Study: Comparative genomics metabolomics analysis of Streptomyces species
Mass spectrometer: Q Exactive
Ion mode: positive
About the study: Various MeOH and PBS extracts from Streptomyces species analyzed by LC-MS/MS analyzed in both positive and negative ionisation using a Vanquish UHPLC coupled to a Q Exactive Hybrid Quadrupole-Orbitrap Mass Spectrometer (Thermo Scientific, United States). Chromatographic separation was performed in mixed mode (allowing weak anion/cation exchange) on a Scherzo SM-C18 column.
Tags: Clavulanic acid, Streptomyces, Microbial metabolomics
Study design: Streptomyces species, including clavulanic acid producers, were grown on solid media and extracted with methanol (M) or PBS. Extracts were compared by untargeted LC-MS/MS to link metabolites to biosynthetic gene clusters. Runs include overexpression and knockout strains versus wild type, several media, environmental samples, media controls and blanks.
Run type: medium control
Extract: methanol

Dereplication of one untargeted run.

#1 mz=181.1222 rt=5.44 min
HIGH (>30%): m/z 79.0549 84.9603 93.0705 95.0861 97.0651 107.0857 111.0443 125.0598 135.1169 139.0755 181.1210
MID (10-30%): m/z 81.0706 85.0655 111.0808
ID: Composition C11H17O2+; not identified further.
Assigned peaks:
  181.1210: precursor
  139.0755: C8H11O2+
  135.1169: C10H15+
  125.0598: C7H9O2+
  111.0808: C7H11O+
  111.0443: C6H7O2+
  107.0857: C8H11+
  97.0651: C6H9O+
  95.0861: C7H11+
  93.0705: C7H9+
  85.0655: C5H9O+
  81.0706: C6H9+
  79.0549: C6H7+

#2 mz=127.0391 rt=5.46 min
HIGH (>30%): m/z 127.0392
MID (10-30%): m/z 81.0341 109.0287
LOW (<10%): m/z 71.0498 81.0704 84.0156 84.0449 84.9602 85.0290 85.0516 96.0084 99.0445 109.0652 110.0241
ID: Composition C6H7O3+; not identified further.
Assigned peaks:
  127.0392: precursor
  109.0287: C6H5O2+
  99.0445: C5H7O2+
  85.0290: C4H5O2+
  81.0341: C5H5O+
  71.0498: C4H7O+

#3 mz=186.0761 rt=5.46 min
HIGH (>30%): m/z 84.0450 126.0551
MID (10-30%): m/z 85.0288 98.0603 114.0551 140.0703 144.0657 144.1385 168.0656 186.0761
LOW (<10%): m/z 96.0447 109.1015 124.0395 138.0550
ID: Composition C8H12NO4+; not identified further.
Chance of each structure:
  CC(=O)NC1C2OCC(O2)C(O)C1O as [M+H-H2O]+, p=6%
  N-acetylglucosamine, CC(=O)NC1C(O)OC(CO)C(O)C1O as [M+H-2H2O]+, p=5%
  CC(=O)NC1=CC(O)C(CO)OC1O as [M+H-H2O]+, p=3%
  other, p=86%
Assigned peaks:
  186.0761: precursor
  168.0656: C8H10NO3+
  144.0657: C6H10NO3+
  140.0703: C7H10NO2+
  138.0550: C7H8NO2+
  126.0551: C6H8NO2+
  124.0395: C6H6NO2+
  114.0551: C5H8NO2+
  98.0603: C5H8NO+
  96.0447: C5H6NO+
  85.0288: C4H5O2+
  84.0450: C4H6NO+

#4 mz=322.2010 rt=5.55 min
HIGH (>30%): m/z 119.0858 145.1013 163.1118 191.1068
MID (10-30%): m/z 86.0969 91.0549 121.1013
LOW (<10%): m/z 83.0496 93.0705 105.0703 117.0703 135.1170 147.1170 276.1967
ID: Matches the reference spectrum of CFA-L-isoleucine. Formula C18H27NO4, ion [M+H]+, structure CCC1C=C(C(=O)NC(C(=O)O)C(C)CC)C2CCC(=O)C2C1. Could also be CCC1CC2C(=O)CCC2C(C(=O)N=C(C(=O)O)C(C)CC)C1.
Assigned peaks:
  276.1967: C17H26NO2+
  191.1068: C12H15O2+
  163.1118: C11H15O+
  147.1170: C11H15+
  145.1013: C11H13+
  135.1170: C10H15+
  121.1013: C9H13+
  119.0858: C9H11+
  117.0703: C9H9+
  105.0703: C8H9+
  93.0705: C7H9+
  91.0549: C7H7+
  86.0969: C5H12N+
  83.0496: C5H7O+

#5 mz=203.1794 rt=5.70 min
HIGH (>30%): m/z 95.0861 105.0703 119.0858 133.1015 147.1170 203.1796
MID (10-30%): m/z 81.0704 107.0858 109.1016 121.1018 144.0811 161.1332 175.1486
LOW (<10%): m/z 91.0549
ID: Composition C15H23+; not identified further.
Assigned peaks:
  203.1796: precursor
  175.1486: C13H19+
  161.1332: C12H17+
  147.1170: C11H15+
  133.1015: C10H13+
  121.1018: C9H13+
  119.0858: C9H11+
  109.1016: C8H13+
  107.0858: C8H11+
  105.0703: C8H9+
  95.0861: C7H11+
  91.0549: C7H7+
  81.0704: C6H9+

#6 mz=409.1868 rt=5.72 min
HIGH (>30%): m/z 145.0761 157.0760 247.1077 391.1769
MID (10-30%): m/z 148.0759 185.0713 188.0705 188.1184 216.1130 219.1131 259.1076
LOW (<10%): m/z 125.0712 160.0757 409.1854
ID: C22H25N4O4+; most likely C22H24N4O4 as [M+H]+. No structure assigned.
Chance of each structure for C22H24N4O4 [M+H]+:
  CN1C(=O)C(O)(Cc2ccc(O)cc2)N(C)C(=O)C1Cc1c[nH]c2cccc(N)c12 (in silico), p=9%
  CN1C(=O)C(O)(Cc2cccc(O)c2)N(C)C(=O)C1Cc1c[nH]c2cccc(N)c12 (in silico), p=3%
  other, p=88%
Assigned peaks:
  409.1854: precursor
  391.1769: C22H23N4O3+
  259.1076: C14H15N2O3+
  247.1077: C13H15N2O3+
  219.1131: C12H15N2O2+
  216.1130: C12H14N3O+
  188.1184: C11H14N3+
  188.0705: C11H10NO2+
  185.0713: C11H9N2O+
  160.0757: C10H10NO+
  157.0760: C10H9N2+
  148.0759: C9H10NO+
  145.0761: C9H9N2+
  125.0712: C6H9N2O+

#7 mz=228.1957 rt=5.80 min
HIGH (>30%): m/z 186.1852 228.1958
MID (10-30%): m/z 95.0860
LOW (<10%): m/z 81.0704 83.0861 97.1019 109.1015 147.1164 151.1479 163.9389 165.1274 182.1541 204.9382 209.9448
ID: C13H26NO2+; most likely C13H25NO2 as [M+H]+. No structure assigned.
Chance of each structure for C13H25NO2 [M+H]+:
  N-(9-methyl-8-oxodecyl)acetamide, CC(=O)NCCCCCCCC(=O)C(C)C, p=14%
  N-(10-oxoundecyl)acetamide, CC(=O)CCCCCCCCCNC(C)=O, p=13%
  CCCC(O)CC1CCCC(CC(C)=O)N1, p=12%
  N-(8-oxoundecyl)acetamide, CCCC(=O)CCCCCCCNC(C)=O, p=4%
  other, p=57%
Assigned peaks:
  228.1958: precursor
  186.1852: C11H24NO+
  151.1479: C11H19+
  109.1015: C8H13+
  97.1019: C7H13+
  95.0860: C7H11+
  81.0704: C6H9+

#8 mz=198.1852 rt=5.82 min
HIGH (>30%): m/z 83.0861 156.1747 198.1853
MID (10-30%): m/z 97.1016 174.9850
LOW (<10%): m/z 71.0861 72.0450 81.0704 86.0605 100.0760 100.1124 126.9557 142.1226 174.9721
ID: C12H24NO+; most likely C12H23NO as [M+H]+. No structure assigned.
Assigned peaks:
  198.1853: precursor
  156.1747: C10H22N+
  97.1016: C7H13+
  86.0605: C4H8NO+
  83.0861: C6H11+
  72.0450: C3H6NO+

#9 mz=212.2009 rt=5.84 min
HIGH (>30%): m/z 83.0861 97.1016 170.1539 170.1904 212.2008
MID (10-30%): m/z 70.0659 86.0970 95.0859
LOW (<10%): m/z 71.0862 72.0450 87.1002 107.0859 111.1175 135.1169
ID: C13H26NO+; most likely C13H25NO as [M+H]+. No structure assigned.
Chance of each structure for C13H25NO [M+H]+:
  N-undec-10-enylacetamide, C=CCCCCCCCCCNC(C)=O, p=16%
  other, p=84%
Assigned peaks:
  212.2008: precursor
  170.1904: C11H24N+
  170.1539: C10H20NO+
  135.1169: C10H15+
  111.1175: C8H15+
  107.0859: C8H11+
  97.1016: C7H13+
  95.0859: C7H11+
  86.0970: C5H12N+
  83.0861: C6H11+
  72.0450: C3H6NO+
  71.0862: C5H11+
  70.0659: C4H8N+

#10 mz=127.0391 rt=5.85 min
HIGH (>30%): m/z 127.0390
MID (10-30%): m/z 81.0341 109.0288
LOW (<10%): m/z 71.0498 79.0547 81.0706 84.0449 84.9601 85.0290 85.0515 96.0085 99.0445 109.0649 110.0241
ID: Composition C6H7O3+; not identified further.
Assigned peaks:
  127.0390: precursor
  109.0288: C6H5O2+
  99.0445: C5H7O2+
  85.0290: C4H5O2+
  81.0341: C5H5O+
  71.0498: C4H7O+

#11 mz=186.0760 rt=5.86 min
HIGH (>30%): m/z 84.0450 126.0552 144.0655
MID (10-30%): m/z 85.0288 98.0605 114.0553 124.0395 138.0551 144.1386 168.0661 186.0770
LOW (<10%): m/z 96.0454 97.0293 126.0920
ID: Composition C8H12NO4+; not identified further.
Assigned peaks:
  186.0770: precursor
  168.0661: C8H10NO3+
  144.0655: C6H10NO3+
  138.0551: C7H8NO2+
  126.0552: C6H8NO2+
  124.0395: C6H6NO2+
  114.0553: C5H8NO2+
  98.0605: C5H8NO+
  96.0454: C5H6NO+
  85.0288: C4H5O2+
  84.0450: C4H6NO+

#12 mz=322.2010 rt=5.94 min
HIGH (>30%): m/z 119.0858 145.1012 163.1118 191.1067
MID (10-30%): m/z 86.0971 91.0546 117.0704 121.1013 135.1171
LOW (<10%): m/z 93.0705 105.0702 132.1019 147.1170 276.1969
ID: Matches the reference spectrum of CFA-L-isoleucine. Formula C18H27NO4, ion [M+H]+, structure CCC1C=C(C(=O)NC(C(=O)O)C(C)CC)C2CCC(=O)C2C1. Alternative with the same formula: CCC1CC2C(=O)CCC2C(C(=O)N=C(C(=O)O)C(C)CC)C1. Class: Organic acids and derivatives > Carboxylic acids and derivatives.
Assigned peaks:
  276.1969: C17H26NO2+
  191.1067: C12H15O2+
  163.1118: C11H15O+
  147.1170: C11H15+
  145.1012: C11H13+
  135.1171: C10H15+
  132.1019: C6H14NO2+
  121.1013: C9H13+
  119.0858: C9H11+
  117.0704: C9H9+
  105.0702: C8H9+
  93.0705: C7H9+
  91.0546: C7H7+
  86.0971: C5H12N+

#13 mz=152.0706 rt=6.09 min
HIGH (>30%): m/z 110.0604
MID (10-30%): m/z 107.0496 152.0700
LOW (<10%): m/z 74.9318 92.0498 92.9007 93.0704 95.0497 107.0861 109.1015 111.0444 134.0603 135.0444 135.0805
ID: Composition C8H10NO2+; not identified further.
Assigned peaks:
  152.0700: precursor
  134.0603: C8H8NO+
  110.0604: C6H8NO+
  107.0496: C7H7O+

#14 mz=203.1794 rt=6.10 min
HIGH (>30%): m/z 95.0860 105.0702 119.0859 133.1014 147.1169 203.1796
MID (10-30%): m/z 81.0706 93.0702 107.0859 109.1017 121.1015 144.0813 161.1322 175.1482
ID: Composition C15H23+; not identified further.
Assigned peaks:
  203.1796: precursor
  175.1482: C13H19+
  161.1322: C12H17+
  147.1169: C11H15+
  133.1014: C10H13+
  121.1015: C9H13+
  119.0859: C9H11+
  109.1017: C8H13+
  107.0859: C8H11+
  105.0702: C8H9+
  95.0860: C7H11+
  93.0702: C7H9+
  81.0706: C6H9+

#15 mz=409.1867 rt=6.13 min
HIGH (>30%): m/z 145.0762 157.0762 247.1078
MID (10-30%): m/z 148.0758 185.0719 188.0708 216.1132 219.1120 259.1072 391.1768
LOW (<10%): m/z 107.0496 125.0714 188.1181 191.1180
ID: C22H25N4O4+; most likely C22H24N4O4 as [M+H]+. No structure assigned. Class: Carboxylic acids and derivatives.
Chance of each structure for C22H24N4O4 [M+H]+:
  CN1C(=O)C(O)(Cc2ccc(O)cc2)N(C)C(=O)C1Cc1c[nH]c2cccc(N)c12 (in silico), p=9%
  CN1C(=O)C(O)(Cc2cccc(O)c2)N(C)C(=O)C1Cc1c[nH]c2cccc(N)c12 (in silico), p=3%
  other, p=88%
Assigned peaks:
  391.1768: C22H23N4O3+
  247.1078: C13H15N2O3+
  216.1132: C12H14N3O+
  191.1180: C11H15N2O+
  188.1181: C11H14N3+
  188.0708: C11H10NO2+
  185.0719: C11H9N2O+
  157.0762: C10H9N2+
  148.0758: C9H10NO+
  145.0762: C9H9N2+
  125.0714: C6H9N2O+
  107.0496: C7H7O+

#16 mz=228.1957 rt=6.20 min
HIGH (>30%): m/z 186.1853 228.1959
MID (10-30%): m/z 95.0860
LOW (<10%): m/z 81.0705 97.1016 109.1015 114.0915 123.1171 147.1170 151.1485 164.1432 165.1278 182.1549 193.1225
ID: C13H26NO2+; most likely C13H25NO2 as [M+H]+. No structure assigned.
Chance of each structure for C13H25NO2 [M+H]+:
  N-(9-methyl-8-oxodecyl)acetamide, CC(=O)NCCCCCCCC(=O)C(C)C, p=14%
  N-(10-oxoundecyl)acetamide, CC(=O)CCCCCCCCCNC(C)=O, p=13%
  CCCC(O)CC1CCCC(CC(C)=O)N1, p=12%
  N-(8-oxoundecyl)acetamide, CCCC(=O)CCCCCCCNC(C)=O, p=4%
  other, p=57%
Assigned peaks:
  228.1959: precursor
  186.1853: C11H24NO+
  182.1549: C11H20NO+
  151.1485: C11H19+
  109.1015: C8H13+
  97.1016: C7H13+
  95.0860: C7H11+
  81.0705: C6H9+

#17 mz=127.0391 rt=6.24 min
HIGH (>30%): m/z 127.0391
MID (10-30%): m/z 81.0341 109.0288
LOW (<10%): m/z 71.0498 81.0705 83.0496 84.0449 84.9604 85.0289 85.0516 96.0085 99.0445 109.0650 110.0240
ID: Composition C6H7O3+; not identified further.
Assigned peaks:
  127.0391: precursor
  109.0288: C6H5O2+
  99.0445: C5H7O2+
  85.0289: C4H5O2+
  81.0341: C5H5O+
  71.0498: C4H7O+

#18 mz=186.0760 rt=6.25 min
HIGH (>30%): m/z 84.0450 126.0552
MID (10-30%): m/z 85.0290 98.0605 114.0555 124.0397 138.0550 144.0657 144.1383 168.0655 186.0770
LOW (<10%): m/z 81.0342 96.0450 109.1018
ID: Composition C8H12NO4+; not identified further.
Chance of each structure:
  CC(=O)NC1C2OCC(O2)C(O)C1O as [M+H-H2O]+, p=6%
  N-acetylglucosamine, CC(=O)NC1C(O)OC(CO)C(O)C1O as [M+H-2H2O]+, p=5%
  CC(=O)NC1=CC(O)C(CO)OC1O as [M+H-H2O]+, p=3%
  other, p=86%
Assigned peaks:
  186.0770: precursor
  168.0655: C8H10NO3+
  144.0657: C6H10NO3+
  138.0550: C7H8NO2+
  126.0552: C6H8NO2+
  124.0397: C6H6NO2+
  114.0555: C5H8NO2+
  98.0605: C5H8NO+
  96.0450: C5H6NO+
  85.0290: C4H5O2+
  84.0450: C4H6NO+

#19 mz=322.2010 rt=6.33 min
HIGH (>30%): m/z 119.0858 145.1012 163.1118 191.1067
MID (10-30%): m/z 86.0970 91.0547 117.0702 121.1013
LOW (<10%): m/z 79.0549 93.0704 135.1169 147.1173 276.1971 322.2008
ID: C18H27NO4, seen as [M+H]+. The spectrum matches CFA-L-isoleucine, CCC1C=C(C(=O)NC(C(=O)O)C(C)CC)C2CCC(=O)C2C1 (MSI level 2). The spectrum does not separate it from CCC1CC2C(=O)CCC2C(C(=O)N=C(C(=O)O)C(C)CC)C1.
Assigned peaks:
  322.2008: precursor
  276.1971: C17H26NO2+
  191.1067: C12H15O2+
  163.1118: C11H15O+
  147.1173: C11H15+
  145.1012: C11H13+
  135.1169: C10H15+
  121.1013: C9H13+
  119.0858: C9H11+
  117.0702: C9H9+
  93.0704: C7H9+
  91.0547: C7H7+
  86.0970: C5H12N+
  79.0549: C6H7+

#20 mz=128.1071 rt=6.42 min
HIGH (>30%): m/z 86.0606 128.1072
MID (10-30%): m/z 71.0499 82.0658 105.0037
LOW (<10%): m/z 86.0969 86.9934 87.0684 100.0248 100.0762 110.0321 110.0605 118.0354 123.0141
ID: Composition C7H14NO+; not identified further.
Assigned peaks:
  128.1072: precursor
  100.0762: C5H10NO+
  86.0969: C5H12N+
  86.0606: C4H8NO+
  82.0658: C5H8N+
  71.0499: C4H7O+

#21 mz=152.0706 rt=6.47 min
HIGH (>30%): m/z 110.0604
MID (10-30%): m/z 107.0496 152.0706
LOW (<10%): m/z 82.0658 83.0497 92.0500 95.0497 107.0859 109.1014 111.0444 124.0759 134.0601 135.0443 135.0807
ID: Composition C8H10NO2+; not identified further.
Assigned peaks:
  152.0706: precursor
  110.0604: C6H8NO+
  107.0496: C7H7O+
  83.0497: C5H7O+

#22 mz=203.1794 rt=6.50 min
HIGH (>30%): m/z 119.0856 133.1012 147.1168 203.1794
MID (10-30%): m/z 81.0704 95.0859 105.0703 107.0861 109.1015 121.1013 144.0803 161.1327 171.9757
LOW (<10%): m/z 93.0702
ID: Level 4: C15H23+.
Assigned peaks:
  203.1794: precursor
  161.1327: C12H17+
  147.1168: C11H15+
  133.1012: C10H13+
  121.1013: C9H13+
  119.0856: C9H11+
  109.1015: C8H13+
  107.0861: C8H11+
  105.0703: C8H9+
  95.0859: C7H11+
  93.0702: C7H9+
  81.0704: C6H9+

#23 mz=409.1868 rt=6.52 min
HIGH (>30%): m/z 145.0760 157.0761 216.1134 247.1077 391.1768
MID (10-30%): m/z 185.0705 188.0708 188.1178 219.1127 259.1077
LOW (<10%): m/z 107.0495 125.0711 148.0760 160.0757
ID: C22H25N4O4+; most likely C22H24N4O4 as [M+H]+. No structure assigned. Class: Carboxylic acids and derivatives.
Chance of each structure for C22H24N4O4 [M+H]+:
  CN1C(=O)C(O)(Cc2ccc(O)cc2)N(C)C(=O)C1Cc1c[nH]c2cccc(N)c12 (in silico), p=9%
  CN1C(=O)C(O)(Cc2cccc(O)c2)N(C)C(=O)C1Cc1c[nH]c2cccc(N)c12 (in silico), p=3%
  other, p=88%
Assigned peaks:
  391.1768: C22H23N4O3+
  259.1077: C14H15N2O3+
  247.1077: C13H15N2O3+
  219.1127: C12H15N2O2+
  216.1134: C12H14N3O+
  188.1178: C11H14N3+
  188.0708: C11H10NO2+
  185.0705: C11H9N2O+
  160.0757: C10H10NO+
  157.0761: C10H9N2+
  148.0760: C9H10NO+
  145.0760: C9H9N2+
  125.0711: C6H9N2O+
  107.0495: C7H7O+

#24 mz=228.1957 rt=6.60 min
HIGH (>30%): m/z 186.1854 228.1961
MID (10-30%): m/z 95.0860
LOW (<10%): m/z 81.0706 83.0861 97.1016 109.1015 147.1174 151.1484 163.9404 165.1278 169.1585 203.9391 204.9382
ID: C13H26NO2+; most likely C13H25NO2 as [M+H]+. No structure assigned.
Chance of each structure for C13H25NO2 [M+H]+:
  N-(9-methyl-8-oxodecyl)acetamide, CC(=O)NCCCCCCCC(=O)C(C)C, p=14%
  N-(10-oxoundecyl)acetamide, CC(=O)CCCCCCCCCNC(C)=O, p=13%
  CCCC(O)CC1CCCC(CC(C)=O)N1, p=12%
  N-(8-oxoundecyl)acetamide, CCCC(=O)CCCCCCCNC(C)=O, p=4%
  other, p=57%
Assigned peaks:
  228.1961: precursor
  186.1854: C11H24NO+
  151.1484: C11H19+
  109.1015: C8H13+
  97.1016: C7H13+
  95.0860: C7H11+
  81.0706: C6H9+

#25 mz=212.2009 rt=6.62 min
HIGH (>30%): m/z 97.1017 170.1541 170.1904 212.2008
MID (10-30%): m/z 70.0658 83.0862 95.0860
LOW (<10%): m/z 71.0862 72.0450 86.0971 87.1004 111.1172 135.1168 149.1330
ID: C13H26NO+; most likely C13H25NO as [M+H]+. No structure assigned.
Chance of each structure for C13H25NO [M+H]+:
  N-undec-10-enylacetamide, C=CCCCCCCCCCNC(C)=O, p=16%
  other, p=84%
Assigned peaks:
  212.2008: precursor
  170.1904: C11H24N+
  170.1541: C10H20NO+
  149.1330: C11H17+
  135.1168: C10H15+
  111.1172: C8H15+
  97.1017: C7H13+
  95.0860: C7H11+
  86.0971: C5H12N+
  83.0862: C6H11+
  72.0450: C3H6NO+
  71.0862: C5H11+
  70.0658: C4H8N+

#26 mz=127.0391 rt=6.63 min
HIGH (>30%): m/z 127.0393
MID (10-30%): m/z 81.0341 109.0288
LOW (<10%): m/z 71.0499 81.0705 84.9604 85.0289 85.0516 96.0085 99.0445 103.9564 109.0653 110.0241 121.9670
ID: Composition C6H7O3+; not identified further.
Assigned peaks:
  127.0393: precursor
  109.0288: C6H5O2+
  99.0445: C5H7O2+
  85.0289: C4H5O2+
  81.0341: C5H5O+
  71.0499: C4H7O+

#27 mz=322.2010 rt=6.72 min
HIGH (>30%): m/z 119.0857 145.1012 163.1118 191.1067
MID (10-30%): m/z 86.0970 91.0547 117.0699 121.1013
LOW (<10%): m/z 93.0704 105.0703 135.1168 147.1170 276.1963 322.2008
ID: Neutral formula C18H27NO4 ([M+H]+); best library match CFA-L-isoleucine, SMILES CCC1C=C(C(=O)NC(C(=O)O)C(C)CC)C2CCC(=O)C2C1. Alternative with the same formula: CCC1CC2C(=O)CCC2C(C(=O)N=C(C(=O)O)C(C)CC)C1.
Assigned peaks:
  322.2008: precursor
  276.1963: C17H26NO2+
  191.1067: C12H15O2+
  163.1118: C11H15O+
  147.1170: C11H15+
  145.1012: C11H13+
  135.1168: C10H15+
  121.1013: C9H13+
  119.0857: C9H11+
  117.0699: C9H9+
  105.0703: C8H9+
  93.0704: C7H9+
  91.0547: C7H7+
  86.0970: C5H12N+

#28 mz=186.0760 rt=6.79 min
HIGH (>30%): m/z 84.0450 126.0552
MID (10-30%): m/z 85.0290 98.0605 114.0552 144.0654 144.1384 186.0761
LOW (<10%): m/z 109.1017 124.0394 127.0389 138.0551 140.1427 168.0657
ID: Composition C8H12NO4+; not identified further.
Chance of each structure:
  CC(=O)NC1C2OCC(O2)C(O)C1O as [M+H-H2O]+, p=6%
  N-acetylglucosamine, CC(=O)NC1C(O)OC(CO)C(O)C1O as [M+H-2H2O]+, p=5%
  CC(=O)NC1=CC(O)C(CO)OC1O as [M+H-H2O]+, p=3%
  other, p=86%
Assigned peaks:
  186.0761: precursor
  168.0657: C8H10NO3+
  144.0654: C6H10NO3+
  138.0551: C7H8NO2+
  127.0389: C6H7O3+
  126.0552: C6H8NO2+
  124.0394: C6H6NO2+
  114.0552: C5H8NO2+
  98.0605: C5H8NO+
  85.0290: C4H5O2+
  84.0450: C4H6NO+

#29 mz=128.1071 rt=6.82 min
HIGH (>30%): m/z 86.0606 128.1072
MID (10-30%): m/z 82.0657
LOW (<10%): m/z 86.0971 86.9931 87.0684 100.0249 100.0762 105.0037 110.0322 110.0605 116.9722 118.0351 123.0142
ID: Composition C7H14NO+; not identified further.
Assigned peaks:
  128.1072: precursor
  100.0762: C5H10NO+
  86.0971: C5H12N+
  86.0606: C4H8NO+
  82.0657: C5H8N+

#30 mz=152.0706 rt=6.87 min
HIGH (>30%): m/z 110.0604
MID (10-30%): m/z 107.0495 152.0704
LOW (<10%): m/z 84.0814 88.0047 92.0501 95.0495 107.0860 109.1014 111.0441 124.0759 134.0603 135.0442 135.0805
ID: Composition C8H10NO2+; not identified further. Class: Phenols.
Assigned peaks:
  152.0704: precursor
  110.0604: C6H8NO+
  107.0495: C7H7O+

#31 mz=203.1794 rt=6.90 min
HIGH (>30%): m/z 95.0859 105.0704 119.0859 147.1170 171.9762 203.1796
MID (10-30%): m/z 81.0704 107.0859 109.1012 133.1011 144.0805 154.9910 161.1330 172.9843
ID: Composition C15H23+; not identified further.
Assigned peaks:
  203.1796: precursor
  161.1330: C12H17+
  147.1170: C11H15+
  133.1011: C10H13+
  119.0859: C9H11+
  109.1012: C8H13+
  107.0859: C8H11+
  105.0704: C8H9+
  95.0859: C7H11+
  81.0704: C6H9+

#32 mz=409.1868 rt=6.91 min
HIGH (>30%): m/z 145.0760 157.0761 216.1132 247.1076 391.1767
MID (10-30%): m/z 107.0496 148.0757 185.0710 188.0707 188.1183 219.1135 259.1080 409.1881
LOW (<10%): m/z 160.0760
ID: C22H25N4O4+; most likely C22H24N4O4 as [M+H]+. No structure assigned. Class: Carboxylic acids and derivatives.
Chance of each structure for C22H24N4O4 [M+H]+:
  CN1C(=O)C(O)(Cc2ccc(O)cc2)N(C)C(=O)C1Cc1c[nH]c2cccc(N)c12 (in silico), p=9%
  CN1C(=O)C(O)(Cc2cccc(O)c2)N(C)C(=O)C1Cc1c[nH]c2cccc(N)c12 (in silico), p=3%
  other, p=88%
Assigned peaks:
  409.1881: precursor
  391.1767: C22H23N4O3+
  259.1080: C14H15N2O3+
  247.1076: C13H15N2O3+
  219.1135: C12H15N2O2+
  216.1132: C12H14N3O+
  188.1183: C11H14N3+
  188.0707: C11H10NO2+
  185.0710: C11H9N2O+
  160.0760: C10H10NO+
  157.0761: C10H9N2+
  148.0757: C9H10NO+
  145.0760: C9H9N2+
  107.0496: C7H7O+

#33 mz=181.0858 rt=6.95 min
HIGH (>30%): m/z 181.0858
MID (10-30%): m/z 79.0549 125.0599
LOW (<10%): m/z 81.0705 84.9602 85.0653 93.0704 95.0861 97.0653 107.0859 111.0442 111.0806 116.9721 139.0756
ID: C10H13O3+; most likely C10H12O3 as [M+H]+. No structure assigned.
Chance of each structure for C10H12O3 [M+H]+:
  Anisyl acetate, COc1ccc(COC(C)=O)cc1, p=11%
  Ethyl (R)-(-)-mandelate, CCOC(=O)C(O)c1ccccc1, p=11%
  other, p=78%
Assigned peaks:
  181.0858: precursor
  139.0756: C8H11O2+
  125.0599: C7H9O2+
  111.0806: C7H11O+
  111.0442: C6H7O2+
  107.0859: C8H11+
  97.0653: C6H9O+
  95.0861: C7H11+
  93.0704: C7H9+
  85.0653: C5H9O+
  81.0705: C6H9+
  79.0549: C6H7+
